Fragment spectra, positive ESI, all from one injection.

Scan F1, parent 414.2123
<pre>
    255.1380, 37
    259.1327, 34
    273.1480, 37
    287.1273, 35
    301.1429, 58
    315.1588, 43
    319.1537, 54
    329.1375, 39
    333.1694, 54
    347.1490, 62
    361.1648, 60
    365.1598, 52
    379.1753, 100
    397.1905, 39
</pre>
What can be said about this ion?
C20H32NO8+; most likely C20H28O8 as [M+NH4]+. No structure assigned. Retention time: 6.5 min.
Assigned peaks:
  m/z 379.1753 C20H27O7+
  m/z 365.1598 C19H25O7+
  m/z 361.1648 C20H25O6+
  m/z 347.1490 C19H23O6+
  m/z 333.1694 C19H25O5+
  m/z 329.1375 C19H21O5+
  m/z 319.1537 C18H23O5+
  m/z 315.1588 C19H23O4+
  m/z 301.1429 C18H21O4+
  m/z 287.1273 C17H19O4+
  m/z 273.1480 C17H21O3+
  m/z 255.1380 C17H19O2+

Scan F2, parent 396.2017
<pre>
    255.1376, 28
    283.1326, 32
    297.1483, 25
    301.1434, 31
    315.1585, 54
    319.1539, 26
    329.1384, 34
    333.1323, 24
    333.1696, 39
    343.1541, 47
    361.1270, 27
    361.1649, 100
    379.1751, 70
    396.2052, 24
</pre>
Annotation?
C20H30NO7+; most likely C20H26O7 as [M+NH4]+. No structure assigned. Retention time: 6.6 min.
Assigned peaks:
  m/z 396.2052 precursor
  m/z 379.1751 C20H27O7+
  m/z 361.1649 C20H25O6+
  m/z 343.1541 C20H23O5+
  m/z 333.1696 C19H25O5+
  m/z 333.1323 C18H21O6+
  m/z 329.1384 C19H21O5+
  m/z 319.1539 C18H23O5+
  m/z 315.1585 C19H23O4+
  m/z 301.1434 C18H21O4+
  m/z 297.1483 C19H21O3+
  m/z 283.1326 C18H19O3+
  m/z 255.1376 C17H19O2+

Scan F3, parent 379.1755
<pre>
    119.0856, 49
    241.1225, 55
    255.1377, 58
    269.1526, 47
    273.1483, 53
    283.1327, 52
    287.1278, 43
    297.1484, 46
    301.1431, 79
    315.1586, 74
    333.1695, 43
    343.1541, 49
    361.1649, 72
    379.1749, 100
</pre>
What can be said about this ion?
Ion formula C20H27O7+; adduct and structure open. Retention time: 6.6 min.
Assigned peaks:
  m/z 379.1749 precursor
  m/z 361.1649 C20H25O6+
  m/z 343.1541 C20H23O5+
  m/z 333.1695 C19H25O5+
  m/z 315.1586 C19H23O4+
  m/z 301.1431 C18H21O4+
  m/z 297.1484 C19H21O3+
  m/z 287.1278 C17H19O4+
  m/z 283.1327 C18H19O3+
  m/z 273.1483 C17H21O3+
  m/z 269.1526 C18H21O2+
  m/z 255.1377 C17H19O2+
  m/z 241.1225 C16H17O2+
  m/z 119.0856 C9H11+

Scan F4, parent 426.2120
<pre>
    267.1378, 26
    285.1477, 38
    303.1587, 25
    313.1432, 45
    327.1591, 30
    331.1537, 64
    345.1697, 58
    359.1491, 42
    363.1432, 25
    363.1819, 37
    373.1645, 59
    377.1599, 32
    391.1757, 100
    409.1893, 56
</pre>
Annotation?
C21H32NO8+; most likely C21H28O8 as [M+NH4]+. No structure assigned. Retention time: 6.6 min.
Assigned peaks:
  m/z 391.1757 C21H27O7+
  m/z 377.1599 C20H25O7+
  m/z 373.1645 C21H25O6+
  m/z 363.1432 C19H23O7+
  m/z 359.1491 C20H23O6+
  m/z 345.1697 C20H25O5+
  m/z 331.1537 C19H23O5+
  m/z 327.1591 C20H23O4+
  m/z 313.1432 C19H21O4+
  m/z 303.1587 C18H23O4+
  m/z 285.1477 C18H21O3+
  m/z 267.1378 C18H19O2+

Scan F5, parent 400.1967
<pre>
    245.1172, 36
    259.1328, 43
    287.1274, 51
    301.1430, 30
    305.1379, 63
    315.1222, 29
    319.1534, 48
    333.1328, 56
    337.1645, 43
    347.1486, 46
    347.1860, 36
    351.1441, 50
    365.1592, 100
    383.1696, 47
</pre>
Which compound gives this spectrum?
C19H30NO8+; most likely C19H26O8 as [M+NH4]+. No structure assigned. Retention time: 6.6 min.
Assigned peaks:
  m/z 383.1696 C19H27O8+
  m/z 365.1592 C19H25O7+
  m/z 351.1441 C18H23O7+
  m/z 347.1486 C19H23O6+
  m/z 337.1645 C18H25O6+
  m/z 333.1328 C18H21O6+
  m/z 319.1534 C18H23O5+
  m/z 315.1222 C18H19O5+
  m/z 305.1379 C17H21O5+
  m/z 301.1430 C18H21O4+
  m/z 287.1274 C17H19O4+
  m/z 259.1328 C16H19O3+

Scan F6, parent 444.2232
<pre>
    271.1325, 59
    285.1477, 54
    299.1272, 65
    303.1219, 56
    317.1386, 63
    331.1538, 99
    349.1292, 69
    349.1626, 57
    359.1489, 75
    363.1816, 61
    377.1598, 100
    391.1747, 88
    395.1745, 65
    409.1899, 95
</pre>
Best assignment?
Ion formula C21H34NO9+; adduct and structure open. Retention time: 6.6 min.
Assigned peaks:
  m/z 391.1747 C21H27O7+
  m/z 377.1598 C20H25O7+
  m/z 363.1816 C20H27O6+
  m/z 359.1489 C20H23O6+
  m/z 349.1292 C18H21O7+
  m/z 331.1538 C19H23O5+
  m/z 317.1386 C18H21O5+
  m/z 299.1272 C18H19O4+
  m/z 285.1477 C18H21O3+

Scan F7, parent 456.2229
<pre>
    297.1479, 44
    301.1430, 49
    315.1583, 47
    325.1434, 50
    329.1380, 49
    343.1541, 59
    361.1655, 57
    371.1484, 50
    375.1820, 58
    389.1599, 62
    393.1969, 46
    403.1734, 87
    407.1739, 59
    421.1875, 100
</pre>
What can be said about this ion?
C22H34NO9+; most likely C22H30O9 as [M+NH4]+. No structure assigned. Retention time: 6.6 min.
Assigned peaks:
  m/z 421.1875 C22H29O8+
  m/z 389.1599 C21H25O7+
  m/z 371.1484 C21H23O6+
  m/z 361.1655 C20H25O6+
  m/z 343.1541 C20H23O5+
  m/z 329.1380 C19H21O5+
  m/z 325.1434 C20H21O4+
  m/z 315.1583 C19H23O4+
  m/z 297.1479 C19H21O3+

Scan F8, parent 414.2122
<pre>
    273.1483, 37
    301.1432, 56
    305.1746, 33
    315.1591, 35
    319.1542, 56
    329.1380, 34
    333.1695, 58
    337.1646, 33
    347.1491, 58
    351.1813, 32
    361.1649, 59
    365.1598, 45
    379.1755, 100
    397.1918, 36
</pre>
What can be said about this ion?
C20H32NO8+; most likely C20H28O8 as [M+NH4]+. No structure assigned. Retention time: 6.6 min.
Assigned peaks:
  m/z 379.1755 C20H27O7+
  m/z 365.1598 C19H25O7+
  m/z 361.1649 C20H25O6+
  m/z 351.1813 C19H27O6+
  m/z 347.1491 C19H23O6+
  m/z 337.1646 C18H25O6+
  m/z 333.1695 C19H25O5+
  m/z 329.1380 C19H21O5+
  m/z 319.1542 C18H23O5+
  m/z 315.1591 C19H23O4+
  m/z 305.1746 C18H25O4+
  m/z 301.1432 C18H21O4+
  m/z 273.1483 C17H21O3+

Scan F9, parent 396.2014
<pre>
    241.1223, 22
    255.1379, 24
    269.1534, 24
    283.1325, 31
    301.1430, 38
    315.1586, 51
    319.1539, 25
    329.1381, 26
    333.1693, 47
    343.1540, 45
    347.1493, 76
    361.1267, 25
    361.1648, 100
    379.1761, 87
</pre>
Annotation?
C20H30NO7+; most likely C20H26O7 as [M+NH4]+. No structure assigned. Retention time: 6.6 min.
Assigned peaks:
  m/z 379.1761 C20H27O7+
  m/z 361.1648 C20H25O6+
  m/z 347.1493 C19H23O6+
  m/z 343.1540 C20H23O5+
  m/z 333.1693 C19H25O5+
  m/z 329.1381 C19H21O5+
  m/z 319.1539 C18H23O5+
  m/z 315.1586 C19H23O4+
  m/z 301.1430 C18H21O4+
  m/z 283.1325 C18H19O3+
  m/z 269.1534 C18H21O2+
  m/z 255.1379 C17H19O2+

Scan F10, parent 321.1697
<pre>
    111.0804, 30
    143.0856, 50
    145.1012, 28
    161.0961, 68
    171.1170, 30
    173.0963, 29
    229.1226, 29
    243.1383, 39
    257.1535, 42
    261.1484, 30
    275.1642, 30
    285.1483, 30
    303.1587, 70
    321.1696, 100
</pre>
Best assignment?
Ion formula C18H25O5+; adduct and structure open. Retention time: 6.7 min.
Assigned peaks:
  m/z 321.1696 precursor
  m/z 303.1587 C18H23O4+
  m/z 285.1483 C18H21O3+
  m/z 275.1642 C17H23O3+
  m/z 261.1484 C16H21O3+
  m/z 257.1535 C17H21O2+
  m/z 243.1383 C16H19O2+
  m/z 229.1226 C15H17O2+
  m/z 173.0963 C12H13O+
  m/z 171.1170 C13H15+
  m/z 161.0961 C11H13O+
  m/z 143.0856 C11H11+
  m/z 111.0804 C7H11O+

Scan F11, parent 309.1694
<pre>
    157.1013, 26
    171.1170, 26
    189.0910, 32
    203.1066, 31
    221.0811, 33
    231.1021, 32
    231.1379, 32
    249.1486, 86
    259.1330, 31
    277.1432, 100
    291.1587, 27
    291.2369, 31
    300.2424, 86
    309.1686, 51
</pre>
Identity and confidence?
Ion formula C17H25O5+; adduct and structure open. Retention time: 6.7 min.
Assigned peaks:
  m/z 309.1686 precursor
  m/z 291.1587 C17H23O4+
  m/z 277.1432 C16H21O4+
  m/z 259.1330 C16H19O3+
  m/z 249.1486 C15H21O3+
  m/z 231.1379 C15H19O2+
  m/z 231.1021 C14H15O3+
  m/z 221.0811 C12H13O4+
  m/z 203.1066 C13H15O2+
  m/z 189.0910 C12H13O2+
  m/z 171.1170 C13H15+
  m/z 157.1013 C12H13+

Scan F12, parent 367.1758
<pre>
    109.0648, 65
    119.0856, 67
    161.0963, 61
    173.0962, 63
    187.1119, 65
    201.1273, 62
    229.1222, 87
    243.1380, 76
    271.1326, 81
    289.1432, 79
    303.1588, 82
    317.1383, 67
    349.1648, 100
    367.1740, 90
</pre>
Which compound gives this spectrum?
Ion formula C19H27O7+; adduct and structure open. Retention time: 6.7 min.
Assigned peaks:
  m/z 367.1740 precursor
  m/z 349.1648 C19H25O6+
  m/z 317.1383 C18H21O5+
  m/z 303.1588 C18H23O4+
  m/z 289.1432 C17H21O4+
  m/z 271.1326 C17H19O3+
  m/z 243.1380 C16H19O2+
  m/z 229.1222 C15H17O2+
  m/z 201.1273 C14H17O+
  m/z 187.1119 C13H15O+
  m/z 173.0962 C12H13O+
  m/z 161.0963 C11H13O+
  m/z 119.0856 C9H11+
  m/z 109.0648 C7H9O+

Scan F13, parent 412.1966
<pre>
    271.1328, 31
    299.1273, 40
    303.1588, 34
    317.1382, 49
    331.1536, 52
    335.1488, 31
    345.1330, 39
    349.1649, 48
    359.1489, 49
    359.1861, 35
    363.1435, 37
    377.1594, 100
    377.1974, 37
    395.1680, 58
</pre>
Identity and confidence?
C20H30NO8+; most likely C20H26O8 as [M+NH4]+. No structure assigned. Retention time: 6.7 min.
Assigned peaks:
  m/z 377.1594 C20H25O7+
  m/z 363.1435 C19H23O7+
  m/z 359.1489 C20H23O6+
  m/z 349.1649 C19H25O6+
  m/z 345.1330 C19H21O6+
  m/z 335.1488 C18H23O6+
  m/z 331.1536 C19H23O5+
  m/z 317.1382 C18H21O5+
  m/z 303.1588 C18H23O4+
  m/z 299.1273 C18H19O4+
  m/z 271.1328 C17H19O3+

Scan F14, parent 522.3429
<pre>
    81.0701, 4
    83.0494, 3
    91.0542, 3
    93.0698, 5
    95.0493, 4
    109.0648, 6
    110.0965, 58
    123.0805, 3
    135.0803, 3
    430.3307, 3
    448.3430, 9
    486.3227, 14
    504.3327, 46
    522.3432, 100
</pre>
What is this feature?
Ion formula C29H48NO7+; adduct and structure open. Retention time: 6.7 min.
Assigned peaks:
  m/z 522.3432 precursor
  m/z 504.3327 C29H46NO6+
  m/z 486.3227 C29H44NO5+
  m/z 448.3430 C27H46NO4+
  m/z 430.3307 C27H44NO3+
  m/z 135.0803 C9H11O+
  m/z 123.0805 C8H11O+
  m/z 110.0965 C7H12N+
  m/z 109.0648 C7H9O+
  m/z 95.0493 C6H7O+
  m/z 93.0698 C7H9+
  m/z 91.0542 C7H7+
  m/z 83.0494 C5H7O+
  m/z 81.0701 C6H9+

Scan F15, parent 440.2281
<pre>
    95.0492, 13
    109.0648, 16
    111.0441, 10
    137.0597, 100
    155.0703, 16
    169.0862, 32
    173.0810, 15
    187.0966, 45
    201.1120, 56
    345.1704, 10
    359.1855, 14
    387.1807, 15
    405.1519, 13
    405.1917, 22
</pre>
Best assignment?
C22H34NO8+; most likely C22H30O8 as [M+NH4]+. No structure assigned. Retention time: 6.7 min.
Assigned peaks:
  m/z 405.1917 C22H29O7+
  m/z 387.1807 C22H27O6+
  m/z 359.1855 C21H27O5+
  m/z 345.1704 C20H25O5+
  m/z 201.1120 C10H17O4+
  m/z 187.0966 C9H15O4+
  m/z 173.0810 C8H13O4+
  m/z 169.0862 C9H13O3+
  m/z 155.0703 C8H11O3+
  m/z 137.0597 C8H9O2+
  m/z 111.0441 C6H7O2+
  m/z 109.0648 C7H9O+
  m/z 95.0492 C6H7O+

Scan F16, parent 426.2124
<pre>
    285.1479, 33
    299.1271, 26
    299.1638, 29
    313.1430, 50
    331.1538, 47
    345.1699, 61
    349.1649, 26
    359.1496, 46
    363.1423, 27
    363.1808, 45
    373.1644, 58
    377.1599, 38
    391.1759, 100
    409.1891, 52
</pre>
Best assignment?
C21H32NO8+; most likely C21H28O8 as [M+NH4]+. No structure assigned. Retention time: 6.7 min.
Assigned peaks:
  m/z 391.1759 C21H27O7+
  m/z 377.1599 C20H25O7+
  m/z 373.1644 C21H25O6+
  m/z 363.1808 C20H27O6+
  m/z 363.1423 C19H23O7+
  m/z 359.1496 C20H23O6+
  m/z 349.1649 C19H25O6+
  m/z 345.1699 C20H25O5+
  m/z 331.1538 C19H23O5+
  m/z 313.1430 C19H21O4+
  m/z 299.1638 C19H23O3+
  m/z 299.1271 C18H19O4+
  m/z 285.1479 C18H21O3+

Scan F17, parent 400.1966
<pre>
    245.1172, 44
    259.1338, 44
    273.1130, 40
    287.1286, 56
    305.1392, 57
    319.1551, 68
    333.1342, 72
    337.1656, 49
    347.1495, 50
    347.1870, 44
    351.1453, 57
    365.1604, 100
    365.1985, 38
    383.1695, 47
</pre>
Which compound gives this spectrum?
Ion formula C19H30NO8+; adduct and structure open. Retention time: 6.7 min.
Assigned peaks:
  m/z 383.1695 C19H27O8+
  m/z 365.1604 C19H25O7+
  m/z 351.1453 C18H23O7+
  m/z 347.1495 C19H23O6+
  m/z 337.1656 C18H25O6+
  m/z 333.1342 C18H21O6+
  m/z 319.1551 C18H23O5+
  m/z 305.1392 C17H21O5+
  m/z 287.1286 C17H19O4+
  m/z 273.1130 C16H17O4+
  m/z 259.1338 C16H19O3+

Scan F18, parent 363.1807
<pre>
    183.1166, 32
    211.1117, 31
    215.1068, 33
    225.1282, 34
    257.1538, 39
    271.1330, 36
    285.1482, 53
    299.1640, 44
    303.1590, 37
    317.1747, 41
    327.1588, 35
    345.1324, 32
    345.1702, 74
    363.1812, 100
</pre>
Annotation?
Ion formula C20H27O6+; adduct and structure open. Retention time: 6.7 min.
Assigned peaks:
  m/z 363.1812 precursor
  m/z 345.1702 C20H25O5+
  m/z 327.1588 C20H23O4+
  m/z 317.1747 C19H25O4+
  m/z 303.1590 C18H23O4+
  m/z 299.1640 C19H23O3+
  m/z 285.1482 C18H21O3+
  m/z 271.1330 C17H19O3+
  m/z 257.1538 C17H21O2+
  m/z 225.1282 C16H17O+
  m/z 215.1068 C14H15O2+
  m/z 211.1117 C15H15O+
  m/z 183.1166 C14H15+

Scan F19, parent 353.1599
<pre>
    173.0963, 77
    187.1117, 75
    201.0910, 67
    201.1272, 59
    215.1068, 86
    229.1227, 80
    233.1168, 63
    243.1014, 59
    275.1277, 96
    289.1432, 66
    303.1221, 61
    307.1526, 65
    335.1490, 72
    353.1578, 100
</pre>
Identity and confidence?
C18H25O7+; most likely C18H24O7 as [M+H]+. No structure assigned. Retention time: 6.7 min.
Assigned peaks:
  m/z 353.1578 precursor
  m/z 335.1490 C18H23O6+
  m/z 303.1221 C17H19O5+
  m/z 289.1432 C17H21O4+
  m/z 275.1277 C16H19O4+
  m/z 243.1014 C15H15O3+
  m/z 233.1168 C14H17O3+
  m/z 229.1227 C15H17O2+
  m/z 215.1068 C14H15O2+
  m/z 201.1272 C14H17O+
  m/z 201.0910 C13H13O2+
  m/z 187.1117 C13H15O+
  m/z 173.0963 C12H13O+

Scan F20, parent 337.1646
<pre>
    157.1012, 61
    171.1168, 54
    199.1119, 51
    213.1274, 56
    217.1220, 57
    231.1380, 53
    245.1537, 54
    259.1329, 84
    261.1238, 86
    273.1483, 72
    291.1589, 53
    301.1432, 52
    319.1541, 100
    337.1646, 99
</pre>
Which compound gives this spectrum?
C18H25O6+; most likely C18H24O6 as [M+H]+. No structure assigned. Retention time: 6.7 min.
Assigned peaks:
  m/z 337.1646 precursor
  m/z 319.1541 C18H23O5+
  m/z 301.1432 C18H21O4+
  m/z 291.1589 C17H23O4+
  m/z 273.1483 C17H21O3+
  m/z 259.1329 C16H19O3+
  m/z 245.1537 C16H21O2+
  m/z 231.1380 C15H19O2+
  m/z 217.1220 C14H17O2+
  m/z 213.1274 C15H17O+
  m/z 199.1119 C14H15O+
  m/z 171.1168 C13H15+
  m/z 157.1012 C12H13+

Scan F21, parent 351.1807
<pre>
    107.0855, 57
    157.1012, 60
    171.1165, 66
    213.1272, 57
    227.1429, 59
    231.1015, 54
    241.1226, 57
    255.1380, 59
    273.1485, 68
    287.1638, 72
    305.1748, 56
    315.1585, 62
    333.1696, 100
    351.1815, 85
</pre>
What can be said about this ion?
Ion formula C19H27O6+; adduct and structure open. Retention time: 6.7 min.
Assigned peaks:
  m/z 351.1815 precursor
  m/z 333.1696 C19H25O5+
  m/z 315.1585 C19H23O4+
  m/z 305.1748 C18H25O4+
  m/z 287.1638 C18H23O3+
  m/z 273.1485 C17H21O3+
  m/z 255.1380 C17H19O2+
  m/z 241.1226 C16H17O2+
  m/z 231.1015 C14H15O3+
  m/z 227.1429 C16H19O+
  m/z 213.1272 C15H17O+
  m/z 171.1165 C13H15+
  m/z 157.1012 C12H13+
  m/z 107.0855 C8H11+

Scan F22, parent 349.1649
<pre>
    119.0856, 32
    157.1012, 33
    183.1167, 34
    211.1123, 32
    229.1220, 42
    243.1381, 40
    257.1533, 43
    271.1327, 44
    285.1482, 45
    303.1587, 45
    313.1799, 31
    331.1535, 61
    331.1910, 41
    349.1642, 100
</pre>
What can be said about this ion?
Ion formula C19H25O6+; adduct and structure open. Retention time: 6.7 min.
Assigned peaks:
  m/z 349.1642 precursor
  m/z 331.1535 C19H23O5+
  m/z 303.1587 C18H23O4+
  m/z 285.1482 C18H21O3+
  m/z 271.1327 C17H19O3+
  m/z 257.1533 C17H21O2+
  m/z 243.1381 C16H19O2+
  m/z 229.1220 C15H17O2+
  m/z 211.1123 C15H15O+
  m/z 183.1167 C14H15+
  m/z 157.1012 C12H13+
  m/z 119.0856 C9H11+

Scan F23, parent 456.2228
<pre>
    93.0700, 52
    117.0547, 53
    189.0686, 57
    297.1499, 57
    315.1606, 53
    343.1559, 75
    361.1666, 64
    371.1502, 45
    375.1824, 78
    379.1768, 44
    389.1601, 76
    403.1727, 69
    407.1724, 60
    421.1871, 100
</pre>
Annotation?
C22H34NO9+; most likely C22H30O9 as [M+NH4]+. No structure assigned. Retention time: 6.7 min.
Assigned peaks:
  m/z 421.1871 C22H29O8+
  m/z 389.1601 C21H25O7+
  m/z 379.1768 C20H27O7+
  m/z 371.1502 C21H23O6+
  m/z 117.0547 C5H9O3+
  m/z 93.0700 C7H9+

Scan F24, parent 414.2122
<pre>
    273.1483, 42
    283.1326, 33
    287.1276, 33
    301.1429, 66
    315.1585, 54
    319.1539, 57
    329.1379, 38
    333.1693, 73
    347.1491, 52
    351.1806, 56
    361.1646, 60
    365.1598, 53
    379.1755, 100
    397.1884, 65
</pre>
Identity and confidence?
C20H32NO8+; most likely C20H28O8 as [M+NH4]+. No structure assigned. Retention time: 6.7 min.
Assigned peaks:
  m/z 379.1755 C20H27O7+
  m/z 365.1598 C19H25O7+
  m/z 361.1646 C20H25O6+
  m/z 351.1806 C19H27O6+
  m/z 347.1491 C19H23O6+
  m/z 333.1693 C19H25O5+
  m/z 329.1379 C19H21O5+
  m/z 319.1539 C18H23O5+
  m/z 315.1585 C19H23O4+
  m/z 301.1429 C18H21O4+
  m/z 287.1276 C17H19O4+
  m/z 283.1326 C18H19O3+
  m/z 273.1483 C17H21O3+

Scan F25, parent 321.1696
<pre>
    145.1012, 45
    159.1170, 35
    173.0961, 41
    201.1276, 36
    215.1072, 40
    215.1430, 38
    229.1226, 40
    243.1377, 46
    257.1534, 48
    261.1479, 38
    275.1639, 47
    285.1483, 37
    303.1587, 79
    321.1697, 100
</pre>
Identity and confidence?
C18H25O5+; most likely C18H24O5 as [M+H]+. No structure assigned. Retention time: 6.8 min.
Assigned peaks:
  m/z 321.1697 precursor
  m/z 303.1587 C18H23O4+
  m/z 285.1483 C18H21O3+
  m/z 275.1639 C17H23O3+
  m/z 261.1479 C16H21O3+
  m/z 257.1534 C17H21O2+
  m/z 243.1377 C16H19O2+
  m/z 229.1226 C15H17O2+
  m/z 215.1430 C15H19O+
  m/z 215.1072 C14H15O2+
  m/z 201.1276 C14H17O+
  m/z 173.0961 C12H13O+
  m/z 159.1170 C12H15+

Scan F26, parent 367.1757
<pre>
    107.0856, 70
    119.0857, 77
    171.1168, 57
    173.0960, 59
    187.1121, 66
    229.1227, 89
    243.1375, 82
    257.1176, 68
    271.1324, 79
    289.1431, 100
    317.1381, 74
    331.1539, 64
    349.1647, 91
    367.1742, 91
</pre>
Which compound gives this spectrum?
Ion formula C19H27O7+; adduct and structure open. Retention time: 6.8 min.
Assigned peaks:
  m/z 367.1742 precursor
  m/z 349.1647 C19H25O6+
  m/z 331.1539 C19H23O5+
  m/z 317.1381 C18H21O5+
  m/z 289.1431 C17H21O4+
  m/z 271.1324 C17H19O3+
  m/z 257.1176 C16H17O3+
  m/z 243.1375 C16H19O2+
  m/z 229.1227 C15H17O2+
  m/z 187.1121 C13H15O+
  m/z 173.0960 C12H13O+
  m/z 171.1168 C13H15+
  m/z 119.0857 C9H11+
  m/z 107.0856 C8H11+

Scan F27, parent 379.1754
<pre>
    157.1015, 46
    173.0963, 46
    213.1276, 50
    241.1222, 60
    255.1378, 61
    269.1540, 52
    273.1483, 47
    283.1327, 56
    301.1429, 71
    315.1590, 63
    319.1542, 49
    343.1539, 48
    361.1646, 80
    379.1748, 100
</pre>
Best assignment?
Ion formula C20H27O7+; adduct and structure open. Retention time: 6.8 min.
Assigned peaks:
  m/z 379.1748 precursor
  m/z 361.1646 C20H25O6+
  m/z 343.1539 C20H23O5+
  m/z 319.1542 C18H23O5+
  m/z 315.1590 C19H23O4+
  m/z 301.1429 C18H21O4+
  m/z 283.1327 C18H19O3+
  m/z 273.1483 C17H21O3+
  m/z 269.1540 C18H21O2+
  m/z 255.1378 C17H19O2+
  m/z 241.1222 C16H17O2+
  m/z 213.1276 C15H17O+
  m/z 173.0963 C12H13O+
  m/z 157.1015 C12H13+

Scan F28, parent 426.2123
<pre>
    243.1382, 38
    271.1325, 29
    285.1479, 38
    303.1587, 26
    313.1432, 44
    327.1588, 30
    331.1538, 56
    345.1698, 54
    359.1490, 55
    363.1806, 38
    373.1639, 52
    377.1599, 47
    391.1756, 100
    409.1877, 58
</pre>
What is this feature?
C21H32NO8+; most likely C21H28O8 as [M+NH4]+. No structure assigned. Retention time: 6.8 min.
Assigned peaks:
  m/z 391.1756 C21H27O7+
  m/z 377.1599 C20H25O7+
  m/z 373.1639 C21H25O6+
  m/z 363.1806 C20H27O6+
  m/z 359.1490 C20H23O6+
  m/z 345.1698 C20H25O5+
  m/z 331.1538 C19H23O5+
  m/z 327.1588 C20H23O4+
  m/z 313.1432 C19H21O4+
  m/z 303.1587 C18H23O4+
  m/z 285.1479 C18H21O3+
  m/z 243.1382 C16H19O2+

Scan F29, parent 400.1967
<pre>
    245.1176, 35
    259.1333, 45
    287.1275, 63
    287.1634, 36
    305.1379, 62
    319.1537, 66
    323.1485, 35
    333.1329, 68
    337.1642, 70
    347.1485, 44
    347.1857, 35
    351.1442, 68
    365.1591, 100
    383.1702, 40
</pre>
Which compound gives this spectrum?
C19H30NO8+; most likely C19H26O8 as [M+NH4]+. No structure assigned. Retention time: 6.8 min.
Assigned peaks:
  m/z 383.1702 C19H27O8+
  m/z 365.1591 C19H25O7+
  m/z 351.1442 C18H23O7+
  m/z 347.1485 C19H23O6+
  m/z 337.1642 C18H25O6+
  m/z 333.1329 C18H21O6+
  m/z 323.1485 C17H23O6+
  m/z 319.1537 C18H23O5+
  m/z 305.1379 C17H21O5+
  m/z 287.1634 C18H23O3+
  m/z 287.1275 C17H19O4+
  m/z 259.1333 C16H19O3+

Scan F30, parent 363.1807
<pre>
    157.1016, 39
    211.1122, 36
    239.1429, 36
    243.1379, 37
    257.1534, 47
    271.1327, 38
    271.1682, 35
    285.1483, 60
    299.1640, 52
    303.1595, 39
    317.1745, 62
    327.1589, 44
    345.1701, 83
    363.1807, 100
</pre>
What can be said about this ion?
Ion formula C20H27O6+; adduct and structure open. Retention time: 6.8 min.
Assigned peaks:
  m/z 363.1807 precursor
  m/z 345.1701 C20H25O5+
  m/z 327.1589 C20H23O4+
  m/z 317.1745 C19H25O4+
  m/z 303.1595 C18H23O4+
  m/z 299.1640 C19H23O3+
  m/z 285.1483 C18H21O3+
  m/z 271.1682 C18H23O2+
  m/z 271.1327 C17H19O3+
  m/z 257.1534 C17H21O2+
  m/z 243.1379 C16H19O2+
  m/z 239.1429 C17H19O+
  m/z 211.1122 C15H15O+
  m/z 157.1016 C12H13+

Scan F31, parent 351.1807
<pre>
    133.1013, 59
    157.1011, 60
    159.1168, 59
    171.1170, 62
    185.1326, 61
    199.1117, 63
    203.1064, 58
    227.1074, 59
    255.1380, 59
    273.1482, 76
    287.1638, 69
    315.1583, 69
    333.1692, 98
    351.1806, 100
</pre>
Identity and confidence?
Ion formula C19H27O6+; adduct and structure open. Retention time: 6.8 min.
Assigned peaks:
  m/z 351.1806 precursor
  m/z 333.1692 C19H25O5+
  m/z 315.1583 C19H23O4+
  m/z 287.1638 C18H23O3+
  m/z 273.1482 C17H21O3+
  m/z 255.1380 C17H19O2+
  m/z 203.1064 C13H15O2+
  m/z 199.1117 C14H15O+
  m/z 185.1326 C14H17+
  m/z 171.1170 C13H15+
  m/z 159.1168 C12H15+
  m/z 157.1011 C12H13+

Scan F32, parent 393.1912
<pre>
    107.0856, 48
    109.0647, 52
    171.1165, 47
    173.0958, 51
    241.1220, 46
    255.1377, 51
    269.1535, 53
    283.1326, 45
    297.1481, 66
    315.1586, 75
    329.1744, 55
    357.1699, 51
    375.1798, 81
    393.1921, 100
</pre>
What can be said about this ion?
C21H29O7+; most likely C21H28O7 as [M+H]+. No structure assigned. Retention time: 6.8 min.
Assigned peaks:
  m/z 393.1921 precursor
  m/z 375.1798 C21H27O6+
  m/z 357.1699 C21H25O5+
  m/z 329.1744 C20H25O4+
  m/z 315.1586 C19H23O4+
  m/z 297.1481 C19H21O3+
  m/z 283.1326 C18H19O3+
  m/z 269.1535 C18H21O2+
  m/z 255.1377 C17H19O2+
  m/z 241.1220 C16H17O2+
  m/z 173.0958 C12H13O+
  m/z 171.1165 C13H15+
  m/z 109.0647 C7H9O+
  m/z 107.0856 C8H11+

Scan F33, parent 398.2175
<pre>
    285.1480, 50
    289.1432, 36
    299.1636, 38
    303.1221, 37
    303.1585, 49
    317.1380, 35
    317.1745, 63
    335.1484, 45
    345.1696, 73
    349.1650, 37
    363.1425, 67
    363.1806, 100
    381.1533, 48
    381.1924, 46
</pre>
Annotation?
C20H32NO7+; most likely C20H28O7 as [M+NH4]+. No structure assigned. Retention time: 6.8 min.
Assigned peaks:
  m/z 381.1924 C20H29O7+
  m/z 363.1806 C20H27O6+
  m/z 349.1650 C19H25O6+
  m/z 345.1696 C20H25O5+
  m/z 335.1484 C18H23O6+
  m/z 317.1745 C19H25O4+
  m/z 317.1380 C18H21O5+
  m/z 303.1585 C18H23O4+
  m/z 303.1221 C17H19O5+
  m/z 299.1636 C19H23O3+
  m/z 289.1432 C17H21O4+
  m/z 285.1480 C18H21O3+

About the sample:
Source given for the study: environmental samples
Acquired on: Q Exactive
Study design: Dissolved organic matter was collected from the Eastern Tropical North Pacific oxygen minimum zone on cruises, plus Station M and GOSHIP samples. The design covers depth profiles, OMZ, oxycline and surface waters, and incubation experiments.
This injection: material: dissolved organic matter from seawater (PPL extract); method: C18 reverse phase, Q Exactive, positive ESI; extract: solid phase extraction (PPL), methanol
Study: Lab ETNP 2017 and 2018
MassIVE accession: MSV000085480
